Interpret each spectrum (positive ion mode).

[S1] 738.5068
strong (>30%): 120.966 164.009 [C2H8NNaO4P+] 597.485 [C37H66NaO4+] 738.503 [C39H74NNaO8P+ (precursor)]
medium (5-30%): 81.070 [C6H9+] 95.086 [C7H11+] 575.508 617.522 695.463 [C37H69NaO8P+ loss of C2H5N]
weak (<5%): 83.086 [C6H11+] 135.117 [C10H15+] 145.998 [C2H6NNaO3P+] 413.210 [C21H34O6P+] 525.404 [C29H59NaO4P+]
Annotation: Ion C39H74NNaO8P+, likely [M+Na]+ of C39H74NO8P; structure open. Likely class: Glycerophospholipids. RT 5.5 min.

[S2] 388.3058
strong (>30%): 102.055 [C4H8NO2+] 120.066 [C4H10NO3+]
medium (5-30%): 352.286 [C21H38NO3+ loss of 2 H2O] 370.295 [C21H40NO4+ loss of H2O]
Annotation: Ion C21H42NO5+, likely [M+H]+ of C21H41NO5; structure open. Likely class: Carboxylic acids and derivatives. RT 4.8 min.

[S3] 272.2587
strong (>30%): 254.248 [C16H32NO+ loss of H2O]
medium (5-30%): 86.060 [C4H8NO+] 100.076 [C5H10NO+] 145.097 272.258 [C16H34NO2+ (precursor)]
weak (<5%): 82.065 146.082 195.137
Annotation: Ion C16H34NO2+, likely [M+H]+ of C16H33NO2; structure open. RT 4.5 min.
Chance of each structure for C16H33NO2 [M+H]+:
  11% CCCCCCCCCCCCN1CCOC(O)C1 (in silico)
  89% not listed

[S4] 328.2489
strong (>30%): 90.055 [C3H8NO2+]
medium (5-30%): 83.086 [C6H11+] 203.180 [C15H23+] 282.243 [C17H32NO2+ loss of CH2O2] 310.238 [C18H32NO3+ loss of H2O] 328.249 [C18H34NO4+ (precursor)]
weak (<5%): 81.070 [C6H9+] 95.086 [C7H11+] 97.101 147.117 151.112 165.127 [C11H17O+] 221.189 [C15H25O+] 266.173
Annotation: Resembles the [M+H]+ spectrum of 3-hydroxydecanoyl alanine (CCCCCCCC(O)CC(=O)NC(C)C(=O)O, m/z 260.1856); the precursor differs by +C5H8. (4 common, 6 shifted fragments) Formula C18H33NO4, [M+H]+. The formula is firmer than the structure. RT 3.5 min.

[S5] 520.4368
strong (>30%): 177.055 [C10H9O3+]
medium (5-30%): 149.060 [C9H9O2+] 195.065 [C10H11O4+] 205.123 [C13H17O2+] 213.076 233.117 [C14H17O3+]
weak (<5%): 85.102 107.049 121.065 135.044
Annotation: Ion C32H58NO4+, likely [M+NH4]+ of C32H54O4; structure open. RT 6.9 min.

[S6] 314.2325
strong (>30%): 102.055 [C4H8NO2+] 120.066 [C4H10NO3+]
medium (5-30%): 314.232 [C17H32NO4+ (precursor)]
weak (<5%): 95.086 166.086 293.985 296.220
Annotation: Composition C17H32NO4+; not identified further. Likely class: Carboxylic acids and derivatives. RT 3.6 min.

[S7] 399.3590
strong (>30%): 84.081 [C5H10N+] 129.102 [C6H13N2O+] 130.086 [C6H12NO2+] 399.359 [C23H47N2O3+ (precursor)]
medium (5-30%): 147.113 [C6H15N2O2+] 296.295 [C19H38NO+]
weak (<5%): 95.086 [C7H11+]
Annotation: C23H46N2O3, seen as [M+H]+. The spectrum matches Lys-C17:0, CCCCCCCCCCCCCCCCC(=O)NC(CCCCN)C(=O)O (MSI level 2). The spectrum does not place double bonds or branches. RT 5.1 min.

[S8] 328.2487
strong (>30%): 106.050 [C3H8NO3+]
medium (5-30%): 88.039 [C3H6NO2+] 120.065 [C4H10NO3+] 328.248 [C18H34NO4+ (precursor)]
weak (<5%): 81.070 95.086 102.055 [C4H8NO2+] 109.102 [C8H13+] 310.237 [C18H32NO3+ loss of H2O]
Annotation: Ion C18H34NO4+, likely [M+H]+ of C18H33NO4; structure open. Likely class: Carboxylic acids and derivatives. RT 4.0 min.

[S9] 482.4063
strong (>30%): 89.060 133.086 283.175 [C12H27O7+]
medium (5-30%): 177.112
weak (<5%): 85.102 [C6H13+] 129.011 181.119
Annotation: Ion C25H56NO7+, likely [M+NH4]+ of C25H52O7; structure open. Likely class: Organooxygen compounds. RT 5.5 min.
Chance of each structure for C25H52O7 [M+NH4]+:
  28% CCCCCCCCCCCCCOCCOCCOCCOCCOCCOCCO
  6% CCCCCCCCCCCC(C)OCCOCCOCCOCCOCCOCCO (in silico)
  66% not listed

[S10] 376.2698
strong (>30%): 102.055 [C4H8NO2+] 120.066 [C4H10NO3+] 340.248 [C19H34NO4+ loss of 2 H2O]
medium (5-30%): 106.050 [C3H8NO3+] 322.237 [C19H32NO3+ loss of 3 H2O] 358.259 [C19H36NO5+ loss of H2O]
weak (<5%): 83.086 95.086 109.101 203.180 221.190 294.241
Annotation: Ion C19H38NO6+, likely [M+H]+ of C19H37NO6; structure open. RT 3.4 min.

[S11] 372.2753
strong (>30%): 102.055 [C4H8NO2+] 120.066 [C4H10NO3+]
medium (5-30%): 95.086 [C7H11+] 336.253 [C20H34NO3+ loss of 2 H2O] 354.264 [C20H36NO4+ loss of H2O]
weak (<5%): 81.070 [C6H9+] 93.070 109.101 135.117
Annotation: Ion C20H38NO5+, likely [M+H]+ of C20H37NO5; structure open. Likely class: Carboxylic acids and derivatives. RT 4.4 min.
Chance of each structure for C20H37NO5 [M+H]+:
  5% CCCCCCCCC(=O)CCCCCCC(=O)NC(C(=O)O)C(C)O (in silico)
  95% not listed

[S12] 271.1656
strong (>30%): 144.102 [C7H14NO2+] 211.144 [C11H19N2O2+ loss of C2H4O2] 239.139 [C12H19N2O3+ loss of CH4O]
medium (5-30%): 84.081 [C5H10N+] 102.055 [C4H8NO2+] 151.087 [C8H11N2O+] 153.102 [C8H13N2O+] 169.097 [C8H13N2O2+] 197.092 [C9H13N2O3+ loss of C4H10O] 222.137 271.165 [C13H23N2O4+ (precursor)]
weak (<5%): 88.039 113.035 [C4H5N2O2+] 253.155
Annotation: Ion C13H23N2O4+, likely [M+H]+ of C13H22N2O4; structure open. Likely class: Carboxylic acids and derivatives. RT 3.7 min.

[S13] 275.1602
strong (>30%): 102.091 [C5H12NO+] 148.097 [C6H14NO3+]
medium (5-30%): 84.081 [C5H10N+] 100.076 [C5H10NO+] 130.086 [C6H12NO2+] 146.081 [C6H12NO3+] 229.155 [C11H21N2O3+ loss of CH2O2]
weak (<5%): 82.065 118.086 [C5H12NO2+] 128.071 275.159 [C12H23N2O5+ (precursor)]
Annotation: Ion C12H23N2O5+, likely [M+H]+ of C12H22N2O5; structure open. Likely class: Carboxylic acids and derivatives. RT 3.6 min.

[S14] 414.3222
strong (>30%): 89.060 121.065 [C8H9O+] 165.091 [C10H13O2+] 271.154 [C14H23O5+]
medium (5-30%): 85.102 [C6H13+] 133.086 147.081 [C10H11O+] 209.118 [C12H17O3+] 397.296 [C23H41O5+ loss of NH3]
weak (<5%): 90.976 93.070 170.162 229.086
Annotation: Composition C23H44NO5+; not identified further. RT 5.4 min.

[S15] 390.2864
strong (>30%): 106.050 [C3H8NO3+]
medium (5-30%): 83.086 [C6H11+] 88.039 [C3H6NO2+] 95.086 [C7H11+] 354.264 [C20H36NO4+ loss of 2 H2O]
weak (<5%): 81.070 97.101 109.101 [C8H13+] 120.066 249.221 298.201 308.259 336.253 372.273
Annotation: Ion C20H40NO6+, likely [M+H]+ of C20H39NO6; structure open. RT 3.8 min.

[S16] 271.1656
strong (>30%): 211.144 [C11H19N2O2+ loss of C2H4O2] 239.139 [C12H19N2O3+ loss of CH4O]
medium (5-30%): 84.081 [C5H10N+] 113.035 [C4H5N2O2+] 144.102 [C7H14NO2+] 151.087 [C8H11N2O+] 153.102 [C8H13N2O+] 169.097 [C8H13N2O2+] 197.092 [C9H13N2O3+ loss of C4H10O]
weak (<5%): 83.049 111.055 152.095 194.142 253.154 [C13H21N2O3+ loss of H2O]
Annotation: Ion C13H23N2O4+, likely [M+H]+ of C13H22N2O4; structure open. Likely class: Carboxylic acids and derivatives. RT 4.3 min.

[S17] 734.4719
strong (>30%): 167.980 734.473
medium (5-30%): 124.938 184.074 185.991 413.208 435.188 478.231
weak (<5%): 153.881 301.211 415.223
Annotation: No annotation. RT 5.5 min.

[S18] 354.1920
strong (>30%): 159.081 [C11H11O+] 161.096 [C11H13O+] 222.113 [C12H16NO3+]
medium (5-30%): 82.065 [C5H8N+] 117.070 [C9H9+] 131.086 [C10H11+] 132.102 [C6H14NO2+] 177.091 [C11H13O2+] 178.123 [C11H16NO+] 187.076 [C12H11O2+] 204.102 [C12H14NO2+] 205.086 [C12H13O3+] 318.170 [C18H24NO4+ loss of 2 H2O] 336.181 [C18H26NO5+ loss of H2O]
Annotation: Ion C18H28NO6+, likely [M+H]+ of C18H27NO6; structure open. RT 3.2 min.

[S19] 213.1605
strong (>30%): 86.097 [C5H12N+] 145.097 [C6H13N2O2+ loss of C5H8] 146.082 157.098 [C7H13N2O2+ loss of C4H8] 213.160 [C11H21N2O2+ (precursor)]
medium (5-30%): 82.945 88.076 [C4H10NO+] 100.076 [C5H10NO+] 104.035 115.051 [C4H7N2O2+ loss of C7H14] 125.060 [C7H9O2+ loss of C4H12N2] 171.113 [C8H15N2O2+ loss of C3H6] 195.150 [C11H19N2O+ loss of H2O] 206.769
Annotation: Composition C11H21N2O2+; not identified further. RT 3.9 min.

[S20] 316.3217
strong (>30%): 316.321 [C19H42NO2+ (precursor)]
medium (5-30%): 88.076 106.086
weak (<5%): 85.101 298.309 [C19H40NO+ loss of H2O]
Annotation: Composition C19H42NO2+; not identified further. RT 5.1 min.

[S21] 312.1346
strong (>30%): 295.107 [C17H15N2O3+ loss of NH3] 312.134 [C17H18N3O3+ (precursor)]
medium (5-30%): 156.081 [C11H10N+] 188.071 [C11H10NO2+]
weak (<5%): 146.061 170.096 194.097 214.086 266.129 269.127 295.074
Annotation: Ion C17H18N3O3+, likely [M+H]+ of C17H17N3O3; structure open. RT 3.2 min.

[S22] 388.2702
strong (>30%): 84.045 [C4H6NO+] 102.055 [C4H8NO2+] 130.050 [C5H8NO3+] 148.061 [C5H10NO4+]
medium (5-30%): 83.086 [C6H11+] 97.102 [C7H13+] 370.260 [C20H36NO5+ loss of H2O]
weak (<5%): 81.071 135.116 [C10H15+] 149.133 196.889 240.234 352.250 388.267 [C20H38NO6+ (precursor)]
Annotation: Ion C20H38NO6+, likely [M+H]+ of C20H37NO6; structure open. Likely class: Carboxylic acids and derivatives. RT 5.0 min.

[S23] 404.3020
strong (>30%): 102.055 [C4H8NO2+] 120.066 [C4H10NO3+]
medium (5-30%): 368.280 [C21H38NO4+ loss of 2 H2O]
weak (<5%): 83.086 95.086 322.273 350.269 [C21H36NO3+ loss of 3 H2O] 386.291
Annotation: Ion C21H42NO6+, likely [M+H]+ of C21H41NO6; structure open. RT 3.9 min.

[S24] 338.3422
strong (>30%): 83.086 [C6H11+] 97.101 [C7H13+] 303.305 [C22H39+ loss of H2O + NH3] 321.315 [C22H41O+ loss of NH3] 338.342 [C22H44NO+ (precursor)]
medium (5-30%): 81.070 [C6H9+] 95.086 [C7H11+] 107.086 [C8H11+] 109.101 [C8H13+] 111.117 [C8H15+] 114.091 [C6H12NO+] 121.101 [C9H13+] 135.117 [C10H15+] 149.133 [C11H17+]
Annotation: Ion C22H44NO+, likely [M+H]+ of C22H43NO; structure open. Likely class: Fatty Acyls. RT 6.2 min.

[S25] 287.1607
strong (>30%): 100.076 [C5H10NO+] 146.081 [C6H12NO3+] 160.097 [C7H14NO3+]
medium (5-30%): 82.065 [C5H8N+] 98.096 [C6H12N+] 142.086 [C7H12NO2+]
weak (<5%): 91.095 116.077
Annotation: Ion C13H23N2O5+, likely [M+H]+ of C13H22N2O5; structure open. Likely class: Carboxylic acids and derivatives. RT 3.9 min.

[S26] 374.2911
strong (>30%): 102.055 [C4H8NO2+] 120.066 [C4H10NO3+]
medium (5-30%): 338.268 [C20H36NO3+ loss of 2 H2O] 356.279 [C20H38NO4+ loss of H2O]
Annotation: Ion C20H40NO5+, likely [M+H]+ of C20H39NO5; structure open. Likely class: Carboxylic acids and derivatives. RT 4.6 min.

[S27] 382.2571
strong (>30%): 382.257 [C19H37NNaO5+ (precursor)]
medium (5-30%): 142.048 [C4H9NNaO3+] 320.256 [C18H35NNaO2+ loss of CH2O3] 364.248
weak (<5%): 96.064 125.934 157.892 281.209 [C15H30NaO3+]
Annotation: Ion C19H37NNaO5+, likely [M+Na]+ of C19H37NO5; structure open. Likely class: Carboxylic acids and derivatives. RT 4.3 min.
Chance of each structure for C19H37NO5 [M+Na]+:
  14% CCCCCCCCCCCCC(O)CC(=O)NC(C(=O)O)C(C)O (in silico)
  86% not listed

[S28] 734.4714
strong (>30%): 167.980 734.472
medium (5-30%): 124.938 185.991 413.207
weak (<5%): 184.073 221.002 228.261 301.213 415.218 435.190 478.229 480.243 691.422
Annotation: Unknown. RT 5.4 min.

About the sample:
Organisms in the study include: Pseudomonas, Bacillus
Acquired on: Q Exactive
Medium: LB agar
Time: 48 h
Project: Pseud Bac timecourse 2
Repository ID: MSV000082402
